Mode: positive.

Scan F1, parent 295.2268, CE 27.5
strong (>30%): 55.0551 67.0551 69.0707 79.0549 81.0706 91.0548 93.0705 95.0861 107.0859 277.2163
The ion is C18H31O3+.
Fragment ions: m/z 277.2163 C18H29O2+; m/z 107.0859 C8H11+; m/z 95.0861 C7H11+; m/z 93.0705 C7H9+; m/z 91.0548 C7H7+; m/z 81.0706 C6H9+; m/z 79.0549 C6H7+; m/z 69.0707 C5H9+; m/z 67.0551 C5H7+; m/z 55.0551 C4H7+

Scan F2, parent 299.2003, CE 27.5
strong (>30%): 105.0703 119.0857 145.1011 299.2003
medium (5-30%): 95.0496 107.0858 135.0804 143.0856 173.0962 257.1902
The ion is C20H27O2+.
Fragment ions: m/z 299.2003 precursor; m/z 257.1902 C18H25O+; m/z 173.0962 C12H13O+; m/z 145.1011 C11H13+; m/z 143.0856 C11H11+; m/z 135.0804 C9H11O+; m/z 119.0857 C9H11+; m/z 107.0858 C8H11+; m/z 105.0703 C8H9+; m/z 95.0496 C6H7O+

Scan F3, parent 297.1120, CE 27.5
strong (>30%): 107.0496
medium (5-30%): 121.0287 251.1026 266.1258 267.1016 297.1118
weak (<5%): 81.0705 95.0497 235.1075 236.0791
The ion is C18H17O4+.
Fragment ions: m/z 297.1118 precursor; m/z 267.1016 C17H15O3+; m/z 121.0287 C7H5O2+; m/z 107.0496 C7H7O+; m/z 95.0497 C6H7O+

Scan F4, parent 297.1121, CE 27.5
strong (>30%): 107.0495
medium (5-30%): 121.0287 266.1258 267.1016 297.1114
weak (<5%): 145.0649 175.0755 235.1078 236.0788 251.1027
The ion is C18H17O4+.
Fragment ions: m/z 297.1114 precursor; m/z 267.1016 C17H15O3+; m/z 121.0287 C7H5O2+; m/z 107.0495 C7H7O+

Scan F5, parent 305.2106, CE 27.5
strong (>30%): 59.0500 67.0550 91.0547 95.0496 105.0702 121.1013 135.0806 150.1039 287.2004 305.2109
The ion is C19H29O3+.
Fragment ions: m/z 305.2109 precursor; m/z 287.2004 C19H27O2+; m/z 150.1039 C10H14O+•; m/z 135.0806 C9H11O+; m/z 121.1013 C9H13+; m/z 105.0702 C8H9+; m/z 95.0496 C6H7O+; m/z 91.0547 C7H7+; m/z 67.0550 C5H7+; m/z 59.0500 C3H7O+

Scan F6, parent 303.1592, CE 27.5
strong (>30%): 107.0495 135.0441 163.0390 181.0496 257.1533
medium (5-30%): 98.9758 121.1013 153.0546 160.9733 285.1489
The ion is C18H23O4+.
Fragment ions: m/z 285.1489 C18H21O3+; m/z 181.0496 C9H9O4+; m/z 163.0390 C9H7O3+; m/z 153.0546 C8H9O3+; m/z 135.0441 C8H7O2+; m/z 121.1013 C9H13+; m/z 107.0495 C7H7O+

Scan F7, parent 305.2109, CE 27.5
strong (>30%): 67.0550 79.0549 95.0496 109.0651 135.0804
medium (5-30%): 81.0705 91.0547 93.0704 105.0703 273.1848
The ion is C19H29O3+.
Fragment ions: m/z 273.1848 C18H25O2+; m/z 135.0804 C9H11O+; m/z 109.0651 C7H9O+; m/z 105.0703 C8H9+; m/z 95.0496 C6H7O+; m/z 93.0704 C7H9+; m/z 91.0547 C7H7+; m/z 81.0705 C6H9+; m/z 79.0549 C6H7+; m/z 67.0550 C5H7+

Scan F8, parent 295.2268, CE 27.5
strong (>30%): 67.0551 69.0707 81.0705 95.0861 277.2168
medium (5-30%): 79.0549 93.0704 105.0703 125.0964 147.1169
The ion is C18H31O3+.
Fragment ions: m/z 277.2168 C18H29O2+; m/z 147.1169 C11H15+; m/z 125.0964 C8H13O+; m/z 105.0703 C8H9+; m/z 95.0861 C7H11+; m/z 93.0704 C7H9+; m/z 81.0705 C6H9+; m/z 79.0549 C6H7+; m/z 69.0707 C5H9+; m/z 67.0551 C5H7+

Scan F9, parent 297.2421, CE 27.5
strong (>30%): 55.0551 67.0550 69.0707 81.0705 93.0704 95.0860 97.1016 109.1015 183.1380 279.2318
The ion is C18H33O3+.
Fragment ions: m/z 279.2318 C18H31O2+; m/z 183.1380 C11H19O2+; m/z 109.1015 C8H13+; m/z 97.1016 C7H13+; m/z 95.0860 C7H11+; m/z 93.0704 C7H9+; m/z 81.0705 C6H9+; m/z 69.0707 C5H9+; m/z 67.0550 C5H7+; m/z 55.0551 C4H7+

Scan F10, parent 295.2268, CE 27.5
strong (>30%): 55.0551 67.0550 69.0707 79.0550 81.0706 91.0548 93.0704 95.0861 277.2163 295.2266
The ion is C18H31O3+.
Fragment ions: m/z 295.2266 precursor; m/z 277.2163 C18H29O2+; m/z 95.0861 C7H11+; m/z 93.0704 C7H9+; m/z 91.0548 C7H7+; m/z 81.0706 C6H9+; m/z 79.0550 C6H7+; m/z 69.0707 C5H9+; m/z 67.0550 C5H7+; m/z 55.0551 C4H7+

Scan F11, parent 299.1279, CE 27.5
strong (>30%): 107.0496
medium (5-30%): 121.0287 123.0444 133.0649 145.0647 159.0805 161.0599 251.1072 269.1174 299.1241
The ion is C18H19O4+.
Fragment ions: m/z 269.1174 C17H17O3+; m/z 251.1072 C17H15O2+; m/z 161.0599 C10H9O2+; m/z 159.0805 C11H11O+; m/z 145.0647 C10H9O+; m/z 133.0649 C9H9O+; m/z 123.0444 C7H7O2+; m/z 121.0287 C7H5O2+; m/z 107.0496 C7H7O+

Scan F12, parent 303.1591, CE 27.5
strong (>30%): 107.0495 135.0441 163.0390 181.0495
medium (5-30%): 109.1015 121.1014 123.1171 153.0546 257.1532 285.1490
The ion is C18H23O4+.
Fragment ions: m/z 285.1490 C18H21O3+; m/z 181.0495 C9H9O4+; m/z 163.0390 C9H7O3+; m/z 153.0546 C8H9O3+; m/z 135.0441 C8H7O2+; m/z 123.1171 C9H15+; m/z 121.1014 C9H13+; m/z 109.1015 C8H13+; m/z 107.0495 C7H7O+

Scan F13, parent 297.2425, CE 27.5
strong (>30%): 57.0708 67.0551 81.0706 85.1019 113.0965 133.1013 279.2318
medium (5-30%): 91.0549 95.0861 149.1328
The ion is C18H33O3+. Class: Fatty Acyls.
Fragment ions: m/z 279.2318 C18H31O2+; m/z 149.1328 C11H17+; m/z 133.1013 C10H13+; m/z 113.0965 C7H13O+; m/z 95.0861 C7H11+; m/z 91.0549 C7H7+; m/z 85.1019 C6H13+; m/z 81.0706 C6H9+; m/z 67.0551 C5H7+; m/z 57.0708 C4H9+

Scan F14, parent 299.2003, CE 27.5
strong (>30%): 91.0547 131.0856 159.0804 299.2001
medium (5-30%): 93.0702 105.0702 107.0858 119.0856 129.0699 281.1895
The ion is C20H27O2+.
Fragment ions: m/z 299.2001 precursor; m/z 159.0804 C11H11O+; m/z 131.0856 C10H11+; m/z 129.0699 C10H9+; m/z 119.0856 C9H11+; m/z 107.0858 C8H11+; m/z 105.0702 C8H9+; m/z 93.0702 C7H9+; m/z 91.0547 C7H7+

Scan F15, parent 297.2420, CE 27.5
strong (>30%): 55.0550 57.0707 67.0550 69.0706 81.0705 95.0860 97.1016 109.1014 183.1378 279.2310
The ion is C18H33O3+.
Fragment ions: m/z 183.1378 C11H19O2+; m/z 109.1014 C8H13+; m/z 97.1016 C7H13+; m/z 95.0860 C7H11+; m/z 81.0705 C6H9+; m/z 69.0706 C5H9+; m/z 67.0550 C5H7+; m/z 57.0707 C4H9+; m/z 55.0550 C4H7+

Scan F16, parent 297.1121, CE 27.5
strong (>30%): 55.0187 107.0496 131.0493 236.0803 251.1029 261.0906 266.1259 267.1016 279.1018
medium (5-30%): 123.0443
The ion is C18H17O4+.
Fragment ions: m/z 279.1018 C18H15O3+; m/z 267.1016 C17H15O3+; m/z 131.0493 C9H7O+; m/z 123.0443 C7H7O2+; m/z 107.0496 C7H7O+; m/z 55.0187 C3H3O+

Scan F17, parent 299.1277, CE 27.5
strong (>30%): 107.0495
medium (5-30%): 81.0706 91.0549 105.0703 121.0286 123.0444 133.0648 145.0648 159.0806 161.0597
The ion is C18H19O4+.
Fragment ions: m/z 161.0597 C10H9O2+; m/z 159.0806 C11H11O+; m/z 145.0648 C10H9O+; m/z 133.0648 C9H9O+; m/z 123.0444 C7H7O2+; m/z 121.0286 C7H5O2+; m/z 107.0495 C7H7O+; m/z 105.0703 C8H9+; m/z 91.0549 C7H7+; m/z 81.0706 C6H9+

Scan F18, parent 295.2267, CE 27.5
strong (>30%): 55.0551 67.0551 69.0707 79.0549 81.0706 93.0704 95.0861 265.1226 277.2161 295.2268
The ion is C18H31O3+.
Fragment ions: m/z 295.2268 precursor; m/z 277.2161 C18H29O2+; m/z 95.0861 C7H11+; m/z 93.0704 C7H9+; m/z 81.0706 C6H9+; m/z 79.0549 C6H7+; m/z 69.0707 C5H9+; m/z 67.0551 C5H7+; m/z 55.0551 C4H7+

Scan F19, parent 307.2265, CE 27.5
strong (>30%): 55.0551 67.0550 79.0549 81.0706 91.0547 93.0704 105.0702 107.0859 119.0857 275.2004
The ion is C19H31O3+.
Fragment ions: m/z 275.2004 C18H27O2+; m/z 119.0857 C9H11+; m/z 107.0859 C8H11+; m/z 105.0702 C8H9+; m/z 93.0704 C7H9+; m/z 91.0547 C7H7+; m/z 81.0706 C6H9+; m/z 79.0549 C6H7+; m/z 67.0550 C5H7+; m/z 55.0551 C4H7+

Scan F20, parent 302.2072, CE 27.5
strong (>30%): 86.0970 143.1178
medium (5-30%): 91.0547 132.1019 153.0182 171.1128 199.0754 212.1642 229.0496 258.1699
Likely formula C14H27N3O4 ([M+H]+, ion C14H28N3O4+).
Chance of each structure for C14H27N3O4 [M+H]+: Gly-Ile-Ile, CCC(C)C(NC(=O)C(NC(=O)CN)C(C)CC)C(=O)O (0.17); Gly-Leu-Ile, CCC(C)C(NC(=O)C(CC(C)C)NC(=O)CN)C(=O)O (0.05); Gly-Ile-Leu, CCC(C)C(NC(=O)CN)C(=O)NC(CC(C)C)C(=O)O (0.04); not listed (0.74)
Fragment ions: m/z 258.1699 C13H24NO4+; m/z 212.1642 C12H22NO2+; m/z 171.1128 C8H15N2O2+; m/z 153.0182 C7H5O4+; m/z 143.1178 C7H15N2O+; m/z 132.1019 C6H14NO2+; m/z 91.0547 C7H7+; m/z 86.0970 C5H12N+

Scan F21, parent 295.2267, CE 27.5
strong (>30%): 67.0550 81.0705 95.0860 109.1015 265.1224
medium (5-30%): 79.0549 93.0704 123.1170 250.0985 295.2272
The ion is C18H31O3+.
Fragment ions: m/z 295.2272 precursor; m/z 123.1170 C9H15+; m/z 109.1015 C8H13+; m/z 95.0860 C7H11+; m/z 93.0704 C7H9+; m/z 81.0705 C6H9+; m/z 79.0549 C6H7+; m/z 67.0550 C5H7+

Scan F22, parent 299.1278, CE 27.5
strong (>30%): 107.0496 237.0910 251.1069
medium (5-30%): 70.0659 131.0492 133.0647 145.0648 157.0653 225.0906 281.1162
Best formula C18H18O4 as [M+H]+; not identified further.
Fragment ions: m/z 251.1069 C17H15O2+; m/z 237.0910 C16H13O2+; m/z 157.0653 C11H9O+; m/z 145.0648 C10H9O+; m/z 133.0647 C9H9O+; m/z 131.0492 C9H7O+; m/z 107.0496 C7H7O+

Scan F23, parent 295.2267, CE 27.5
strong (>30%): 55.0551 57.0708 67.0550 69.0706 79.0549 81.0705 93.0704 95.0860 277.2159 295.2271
The ion is C18H31O3+.
Fragment ions: m/z 295.2271 precursor; m/z 95.0860 C7H11+; m/z 93.0704 C7H9+; m/z 81.0705 C6H9+; m/z 79.0549 C6H7+; m/z 69.0706 C5H9+; m/z 67.0550 C5H7+; m/z 57.0708 C4H9+; m/z 55.0551 C4H7+

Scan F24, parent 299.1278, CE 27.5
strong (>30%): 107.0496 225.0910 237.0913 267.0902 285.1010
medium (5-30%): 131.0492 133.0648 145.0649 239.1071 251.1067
The ion is C18H19O4+.
Fragment ions: m/z 251.1067 C17H15O2+; m/z 239.1071 C16H15O2+; m/z 237.0913 C16H13O2+; m/z 225.0910 C15H13O2+; m/z 145.0649 C10H9O+; m/z 133.0648 C9H9O+; m/z 131.0492 C9H7O+; m/z 107.0496 C7H7O+

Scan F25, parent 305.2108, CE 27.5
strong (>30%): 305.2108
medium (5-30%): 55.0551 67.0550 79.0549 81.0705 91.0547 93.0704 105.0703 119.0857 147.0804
The ion is C19H29O3+.
Fragment ions: m/z 305.2108 precursor; m/z 147.0804 C10H11O+; m/z 119.0857 C9H11+; m/z 105.0703 C8H9+; m/z 93.0704 C7H9+; m/z 91.0547 C7H7+; m/z 81.0705 C6H9+; m/z 79.0549 C6H7+; m/z 67.0550 C5H7+; m/z 55.0551 C4H7+

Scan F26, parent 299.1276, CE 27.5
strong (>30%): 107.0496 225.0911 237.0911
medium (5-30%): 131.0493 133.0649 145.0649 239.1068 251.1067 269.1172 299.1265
The ion is C18H19O4+.
Fragment ions: m/z 299.1265 precursor; m/z 269.1172 C17H17O3+; m/z 251.1067 C17H15O2+; m/z 239.1068 C16H15O2+; m/z 237.0911 C16H13O2+; m/z 225.0911 C15H13O2+; m/z 145.0649 C10H9O+; m/z 133.0649 C9H9O+; m/z 131.0493 C9H7O+; m/z 107.0496 C7H7O+

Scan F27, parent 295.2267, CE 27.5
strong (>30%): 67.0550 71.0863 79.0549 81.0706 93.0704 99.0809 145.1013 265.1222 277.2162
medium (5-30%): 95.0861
The ion is C18H31O3+.
Fragment ions: m/z 277.2162 C18H29O2+; m/z 145.1013 C11H13+; m/z 99.0809 C6H11O+; m/z 95.0861 C7H11+; m/z 93.0704 C7H9+; m/z 81.0706 C6H9+; m/z 79.0549 C6H7+; m/z 71.0863 C5H11+; m/z 67.0550 C5H7+

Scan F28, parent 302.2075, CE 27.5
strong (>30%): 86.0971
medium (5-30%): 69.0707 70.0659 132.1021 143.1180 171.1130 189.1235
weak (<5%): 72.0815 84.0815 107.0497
Likely formula C14H27N3O4 ([M+H]+, ion C14H28N3O4+).
Fragment ions: m/z 189.1235 C8H17N2O3+; m/z 171.1130 C8H15N2O2+; m/z 143.1180 C7H15N2O+; m/z 132.1021 C6H14NO2+; m/z 107.0497 C7H7O+; m/z 86.0971 C5H12N+; m/z 84.0815 C5H10N+; m/z 72.0815 C4H10N+; m/z 70.0659 C4H8N+; m/z 69.0707 C5H9+

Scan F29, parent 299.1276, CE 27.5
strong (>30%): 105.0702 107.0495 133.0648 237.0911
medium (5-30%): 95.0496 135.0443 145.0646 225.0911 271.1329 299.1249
Likely formula C18H18O4 ([M+H]+, ion C18H19O4+).
Fragment ions: m/z 271.1329 C17H19O3+; m/z 237.0911 C16H13O2+; m/z 225.0911 C15H13O2+; m/z 145.0646 C10H9O+; m/z 135.0443 C8H7O2+; m/z 133.0648 C9H9O+; m/z 107.0495 C7H7O+; m/z 105.0702 C8H9+; m/z 95.0496 C6H7O+

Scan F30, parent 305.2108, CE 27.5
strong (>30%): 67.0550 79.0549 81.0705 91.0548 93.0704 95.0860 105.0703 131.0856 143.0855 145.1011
The ion is C19H29O3+.
Fragment ions: m/z 145.1011 C11H13+; m/z 143.0855 C11H11+; m/z 131.0856 C10H11+; m/z 105.0703 C8H9+; m/z 95.0860 C7H11+; m/z 93.0704 C7H9+; m/z 91.0548 C7H7+; m/z 81.0705 C6H9+; m/z 79.0549 C6H7+; m/z 67.0550 C5H7+

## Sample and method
Study organism: Cucurbita moschata
Instrument: Q Exactive
Title: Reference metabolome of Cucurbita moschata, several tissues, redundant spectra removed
